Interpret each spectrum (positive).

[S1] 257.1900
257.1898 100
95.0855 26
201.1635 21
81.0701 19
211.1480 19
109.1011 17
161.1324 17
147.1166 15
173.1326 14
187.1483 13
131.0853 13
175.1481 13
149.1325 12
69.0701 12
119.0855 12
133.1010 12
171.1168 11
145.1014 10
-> Ion formula C18H25O+; adduct and structure open. (p = 1.00). Retention 351 s.
Peak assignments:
  257.1898 C18H25O+ precursor
  211.1480 C16H19+ (loss of C2H6O)
  201.1635 C15H21+ (loss of C3H4O)
  187.1483 C14H19+ (loss of C4H6O)
  175.1481 C13H19+ (loss of C5H6O)
  173.1326 C13H17+ (loss of C5H8O)
  171.1168 C13H15+ (loss of C5H10O)
  161.1324 C12H17+ (loss of C6H8O)
  149.1325 C11H17+
  119.0855 C9H11+
  109.1011 C8H13+
  95.0855 C7H11+
  81.0701 C6H9+
  69.0701 C5H9+

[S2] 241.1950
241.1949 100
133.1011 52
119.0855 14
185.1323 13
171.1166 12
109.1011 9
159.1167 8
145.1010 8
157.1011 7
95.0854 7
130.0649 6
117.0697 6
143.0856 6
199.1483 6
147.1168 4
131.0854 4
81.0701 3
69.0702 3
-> Ion formula C18H25+; adduct and structure open. (p = 1.00). Retention 352 s.
Possible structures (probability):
  19 norandrosterone, CC12CCC3C4CCC(O)CC4CCC3C1CCC2=O as [M+H-2H2O]+: 35%
  CC1=CCC2C(C)(CCC3C(C)=CCCC32C)C1=O as [M+H-H2O]+: 5%
  CC1(O)CCCC2(C)C1CCC13C=C(O)C(CCC12)C3 as [M+H-2H2O]+: 4%
  C=C1C=C2CCCC3CC=CC4(C1C4(C)C)C23C as [M+H]+: 4%
  something else: 52%
Peak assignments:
  241.1949 C18H25+ precursor
  199.1483 C15H19+ (loss of C3H6)
  185.1323 C14H17+ (loss of C4H8)
  171.1166 C13H15+ (loss of C5H10)
  157.1011 C12H13+ (loss of C6H12)
  143.0856 C11H11+ (loss of C7H14)
  119.0855 C9H11+
  117.0697 C9H9+
  109.1011 C8H13+
  95.0854 C7H11+
  81.0701 C6H9+
  69.0702 C5H9+

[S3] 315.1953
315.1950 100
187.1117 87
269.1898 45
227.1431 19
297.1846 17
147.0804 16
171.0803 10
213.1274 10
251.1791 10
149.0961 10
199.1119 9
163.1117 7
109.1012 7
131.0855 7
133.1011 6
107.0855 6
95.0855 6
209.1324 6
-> Level 3: C20H26O3 | [M+H]+ | 1,4a-dimethyl-9-oxo-7-propan-2-yl-3,4,10,10a-tetrahydro-2H-phenanthrene-1-carboxylic acid or isomer | CC(C)c1ccc2c(c1)C(=O)CC1C(C)(C(=O)O)CCCC21C. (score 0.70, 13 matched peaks). Retention 356 s.
Peak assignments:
  315.1950 C20H27O3+ precursor
  269.1898 C19H25O+ (loss of CH2O2)
  251.1791 C19H23+ (loss of CH2O2 + H2O)
  227.1431 C16H19O+ (loss of C4H8O2)
  213.1274 C15H17O+
  209.1324 C16H17+
  199.1119 C14H15O+
  187.1117 C13H15O+
  171.0803 C12H11O+
  147.0804 C10H11O+

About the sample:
Source given for the study: environmental samples
Instrument: Q Exactive
Method: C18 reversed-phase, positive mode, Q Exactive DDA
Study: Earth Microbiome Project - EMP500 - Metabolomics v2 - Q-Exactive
